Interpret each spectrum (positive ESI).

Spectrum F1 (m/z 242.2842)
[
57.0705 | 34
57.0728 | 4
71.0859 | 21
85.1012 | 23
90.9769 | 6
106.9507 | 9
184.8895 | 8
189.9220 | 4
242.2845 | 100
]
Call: The ion is C16H36N+. (p = 1.00). Observed at 8.6 min.
Annotated peaks: 57.0705: C4H9+ | 71.0859: C5H11+ | 85.1012: C6H13+ | 242.2845: precursor

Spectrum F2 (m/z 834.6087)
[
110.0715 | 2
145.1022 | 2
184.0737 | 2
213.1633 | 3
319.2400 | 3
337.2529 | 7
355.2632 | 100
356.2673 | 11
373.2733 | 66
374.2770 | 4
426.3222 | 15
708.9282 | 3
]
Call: The ion is C48H84NO10+. (p = 0.95). Observed at 5.0 min.
Annotated peaks: 337.2529: C24H33O+ | 355.2632: C24H35O2+ | 373.2733: C24H37O3+ | 426.3222: C24H44NO5+

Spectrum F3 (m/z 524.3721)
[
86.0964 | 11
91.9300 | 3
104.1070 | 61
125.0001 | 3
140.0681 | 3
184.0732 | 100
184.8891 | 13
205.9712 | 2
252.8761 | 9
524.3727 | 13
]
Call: Level 3: LPC 18:0 | C26H54NO7P | [M+H]+. Observed at 8.4 min.
Annotated peaks: 86.0964: C5H12N+ | 104.1070: C5H14NO+ | 184.0732: C5H15NO4P+ | 524.3727: precursor

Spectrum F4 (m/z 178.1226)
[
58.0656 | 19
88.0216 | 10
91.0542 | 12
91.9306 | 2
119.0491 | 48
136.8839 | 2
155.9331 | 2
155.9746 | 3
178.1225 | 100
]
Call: The ion is C11H16NO+. (p = 1.00). Observed at 8.2 min.
Annotated peaks: 58.0656: C3H8N+ | 91.0542: C7H7+ | 119.0491: C8H7O+ | 178.1225: precursor
Candidates for C11H16NO [M]+, with the chance of each: (3-formylphenyl)methyl-trimethylazanium, C[N+](C)(C)Cc1cccc(C=O)c1: 0.34 | (2-formylphenyl)methyl-trimethylazanium, C[N+](C)(C)Cc1ccccc1C=O: 0.27 | trimethyl(phenacyl)azanium, C[N+](C)(C)CC(=O)c1ccccc1: 0.16 | (4-formylphenyl)methyl-trimethylazanium, C[N+](C)(C)Cc1ccc(C=O)cc1: 0.04 | not listed: 0.19

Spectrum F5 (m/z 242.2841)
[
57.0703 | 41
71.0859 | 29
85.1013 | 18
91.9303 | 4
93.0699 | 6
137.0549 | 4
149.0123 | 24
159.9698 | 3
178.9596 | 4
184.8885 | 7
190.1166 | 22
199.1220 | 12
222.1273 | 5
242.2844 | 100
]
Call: The ion is C16H36N+. (p = 0.99). Observed at 7.5 min.
Annotated peaks: 57.0703: C4H9+ | 71.0859: C5H11+ | 85.1013: C6H13+ | 242.2844: precursor

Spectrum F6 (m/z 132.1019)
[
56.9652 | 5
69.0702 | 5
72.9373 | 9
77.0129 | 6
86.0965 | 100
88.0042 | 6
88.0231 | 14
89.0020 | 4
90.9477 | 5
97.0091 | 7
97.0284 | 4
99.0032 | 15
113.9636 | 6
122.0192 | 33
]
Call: Ion C6H14NO2+, likely [M+H]+ of C6H13NO2; structure open. Likely class: Carboxylic acids and derivatives. (p = 0.96). Observed at 3.0 min.
Annotated peaks: 69.0702: C5H9+ | 86.0965: C5H12N+
Candidates for C6H13NO2 [M+H]+, with the chance of each: Leucine, CC(C)CC(N)C(=O)O: 0.49 | Isoleucine, CCC(C)C(N)C(=O)O: 0.08 | Norleucine, CCCCC(N)C(=O)O: 0.03 | not listed: 0.40

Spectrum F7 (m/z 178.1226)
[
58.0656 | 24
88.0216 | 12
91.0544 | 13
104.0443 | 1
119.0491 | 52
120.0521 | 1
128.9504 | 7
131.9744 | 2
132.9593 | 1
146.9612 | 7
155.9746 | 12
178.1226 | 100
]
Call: The ion is C11H16NO+. (p = 1.00). Observed at 5.7 min.
Annotated peaks: 58.0656: C3H8N+ | 91.0544: C7H7+ | 119.0491: C8H7O+ | 178.1226: precursor
Candidates for C11H16NO [M]+, with the chance of each: trimethyl(phenacyl)azanium, C[N+](C)(C)CC(=O)c1ccccc1: 0.23 | (3-formylphenyl)methyl-trimethylazanium, C[N+](C)(C)Cc1cccc(C=O)c1: 0.18 | (2-formylphenyl)methyl-trimethylazanium, C[N+](C)(C)Cc1ccccc1C=O: 0.17 | (4-formylphenyl)methyl-trimethylazanium, C[N+](C)(C)Cc1ccc(C=O)cc1: 0.04 | not listed: 0.38

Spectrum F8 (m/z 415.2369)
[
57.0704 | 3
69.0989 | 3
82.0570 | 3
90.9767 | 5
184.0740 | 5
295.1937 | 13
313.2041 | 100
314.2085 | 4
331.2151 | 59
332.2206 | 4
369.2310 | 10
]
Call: Unknown. Observed at 7.8 min.

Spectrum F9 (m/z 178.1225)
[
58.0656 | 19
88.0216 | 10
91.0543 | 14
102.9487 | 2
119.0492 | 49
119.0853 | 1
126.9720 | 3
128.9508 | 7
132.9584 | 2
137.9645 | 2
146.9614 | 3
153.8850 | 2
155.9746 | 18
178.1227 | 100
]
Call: The ion is C11H16NO+. (p = 1.00). Observed at 5.2 min.
Annotated peaks: 58.0656: C3H8N+ | 91.0543: C7H7+ | 119.0492: C8H7O+ | 178.1227: precursor
Candidates for C11H16NO [M]+, with the chance of each: trimethyl(phenacyl)azanium, C[N+](C)(C)CC(=O)c1ccccc1: 0.23 | (3-formylphenyl)methyl-trimethylazanium, C[N+](C)(C)Cc1cccc(C=O)c1: 0.18 | (2-formylphenyl)methyl-trimethylazanium, C[N+](C)(C)Cc1ccccc1C=O: 0.17 | (4-formylphenyl)methyl-trimethylazanium, C[N+](C)(C)Cc1ccc(C=O)cc1: 0.04 | not listed: 0.38

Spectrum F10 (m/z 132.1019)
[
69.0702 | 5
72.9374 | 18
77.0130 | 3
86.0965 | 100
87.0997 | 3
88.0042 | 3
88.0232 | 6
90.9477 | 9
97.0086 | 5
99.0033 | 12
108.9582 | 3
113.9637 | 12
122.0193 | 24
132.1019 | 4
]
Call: Ion C6H14NO2+, likely [M+H]+ of C6H13NO2; structure open. Likely class: Carboxylic acids and derivatives. (p = 0.97). Observed at 2.2 min.
Annotated peaks: 69.0702: C5H9+ | 86.0965: C5H12N+ | 132.1019: precursor
Candidates for C6H13NO2 [M+H]+, with the chance of each: Leucine, CC(C)CC(N)C(=O)O: 0.14 | Isoleucine, CCC(C)C(N)C(=O)O: 0.12 | Norleucine, CCCCC(N)C(=O)O: 0.05 | not listed: 0.69

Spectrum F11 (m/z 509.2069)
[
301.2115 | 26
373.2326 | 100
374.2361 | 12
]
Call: Unknown. Observed at 8.5 min.

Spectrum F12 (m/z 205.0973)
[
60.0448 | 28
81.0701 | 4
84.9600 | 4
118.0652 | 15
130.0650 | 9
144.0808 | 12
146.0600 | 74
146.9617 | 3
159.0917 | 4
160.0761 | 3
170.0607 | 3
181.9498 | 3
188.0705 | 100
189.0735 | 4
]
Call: Putatively Tryptophan (C11H12N2O2, [M+H]+): c12ccccc1c(CC(N)C(=O)O)c[nH]2 Could also be O=C(O)CNCc1c[nH]c2ccccc12. Observed at 2.9 min.
Annotated peaks: 118.0652: C8H8N+ | 130.0650: C9H8N+ | 144.0808: C10H10N+ | 146.0600: C9H8NO+ | 159.0917: C10H11N2+ | 160.0761: C10H10NO+ | 170.0607: C11H8NO+ | 188.0705: C11H10NO2+

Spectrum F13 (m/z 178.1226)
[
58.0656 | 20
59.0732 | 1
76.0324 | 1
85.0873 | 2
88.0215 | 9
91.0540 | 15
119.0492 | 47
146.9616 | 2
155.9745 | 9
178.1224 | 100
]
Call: The ion is C11H16NO+. (p = 1.00). Observed at 7.1 min.
Annotated peaks: 58.0656: C3H8N+ | 91.0540: C7H7+ | 119.0492: C8H7O+ | 178.1224: precursor
Candidates for C11H16NO [M]+, with the chance of each: (3-formylphenyl)methyl-trimethylazanium, C[N+](C)(C)Cc1cccc(C=O)c1: 0.34 | (2-formylphenyl)methyl-trimethylazanium, C[N+](C)(C)Cc1ccccc1C=O: 0.27 | trimethyl(phenacyl)azanium, C[N+](C)(C)CC(=O)c1ccccc1: 0.16 | (4-formylphenyl)methyl-trimethylazanium, C[N+](C)(C)Cc1ccc(C=O)cc1: 0.04 | not listed: 0.19

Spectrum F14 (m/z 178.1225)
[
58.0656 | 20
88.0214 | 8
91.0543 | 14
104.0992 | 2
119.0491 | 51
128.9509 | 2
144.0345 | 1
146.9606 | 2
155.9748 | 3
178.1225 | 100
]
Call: The ion is C11H16NO+. (p = 1.00). Observed at 7.6 min.
Annotated peaks: 58.0656: C3H8N+ | 91.0543: C7H7+ | 119.0491: C8H7O+ | 178.1225: precursor
Candidates for C11H16NO [M]+, with the chance of each: (3-formylphenyl)methyl-trimethylazanium, C[N+](C)(C)Cc1cccc(C=O)c1: 0.34 | (2-formylphenyl)methyl-trimethylazanium, C[N+](C)(C)Cc1ccccc1C=O: 0.27 | trimethyl(phenacyl)azanium, C[N+](C)(C)CC(=O)c1ccccc1: 0.16 | (4-formylphenyl)methyl-trimethylazanium, C[N+](C)(C)Cc1ccc(C=O)cc1: 0.04 | not listed: 0.19

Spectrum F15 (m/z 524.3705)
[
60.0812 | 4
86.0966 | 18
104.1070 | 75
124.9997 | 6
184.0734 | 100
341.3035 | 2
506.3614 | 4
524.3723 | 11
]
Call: Level 3: LPC 18:0 | C26H54NO7P | [M+H]+. Observed at 7.7 min.
Annotated peaks: 86.0966: C5H12N+ | 104.1070: C5H14NO+ | 124.9997: C2H6O4P+ | 184.0734: C5H15NO4P+ | 506.3614: C26H53NO6P+ | 524.3723: precursor

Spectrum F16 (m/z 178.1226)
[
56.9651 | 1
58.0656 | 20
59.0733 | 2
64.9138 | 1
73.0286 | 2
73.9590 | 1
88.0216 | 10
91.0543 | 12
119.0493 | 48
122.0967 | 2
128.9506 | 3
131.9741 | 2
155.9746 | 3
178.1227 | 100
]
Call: The ion is C11H16NO+. (p = 1.00). Observed at 3.8 min.
Annotated peaks: 58.0656: C3H8N+ | 91.0543: C7H7+ | 119.0493: C8H7O+ | 178.1227: precursor
Candidates for C11H16NO [M]+, with the chance of each: (3-formylphenyl)methyl-trimethylazanium, C[N+](C)(C)Cc1cccc(C=O)c1: 0.34 | (2-formylphenyl)methyl-trimethylazanium, C[N+](C)(C)Cc1ccccc1C=O: 0.27 | trimethyl(phenacyl)azanium, C[N+](C)(C)CC(=O)c1ccccc1: 0.16 | (4-formylphenyl)methyl-trimethylazanium, C[N+](C)(C)Cc1ccc(C=O)cc1: 0.04 | not listed: 0.19

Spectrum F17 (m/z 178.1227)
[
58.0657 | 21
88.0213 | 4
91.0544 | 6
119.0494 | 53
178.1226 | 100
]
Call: The ion is C11H16NO+. (p = 1.00). Observed at 9.2 min.
Annotated peaks: 58.0657: C3H8N+ | 91.0544: C7H7+ | 119.0494: C8H7O+ | 178.1226: precursor
Candidates for C11H16NO [M]+, with the chance of each: (3-formylphenyl)methyl-trimethylazanium, C[N+](C)(C)Cc1cccc(C=O)c1: 0.34 | (2-formylphenyl)methyl-trimethylazanium, C[N+](C)(C)Cc1ccccc1C=O: 0.27 | trimethyl(phenacyl)azanium, C[N+](C)(C)CC(=O)c1ccccc1: 0.16 | (4-formylphenyl)methyl-trimethylazanium, C[N+](C)(C)Cc1ccc(C=O)cc1: 0.04 | not listed: 0.19

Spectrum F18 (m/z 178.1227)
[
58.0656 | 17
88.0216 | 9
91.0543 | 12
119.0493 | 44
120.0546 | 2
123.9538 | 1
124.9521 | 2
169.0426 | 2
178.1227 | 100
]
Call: The ion is C11H16NO+. (p = 1.00). Observed at 8.7 min.
Annotated peaks: 58.0656: C3H8N+ | 91.0543: C7H7+ | 119.0493: C8H7O+ | 178.1227: precursor
Candidates for C11H16NO [M]+, with the chance of each: (3-formylphenyl)methyl-trimethylazanium, C[N+](C)(C)Cc1cccc(C=O)c1: 0.34 | (2-formylphenyl)methyl-trimethylazanium, C[N+](C)(C)Cc1ccccc1C=O: 0.27 | trimethyl(phenacyl)azanium, C[N+](C)(C)CC(=O)c1ccccc1: 0.16 | (4-formylphenyl)methyl-trimethylazanium, C[N+](C)(C)Cc1ccc(C=O)cc1: 0.04 | not listed: 0.19
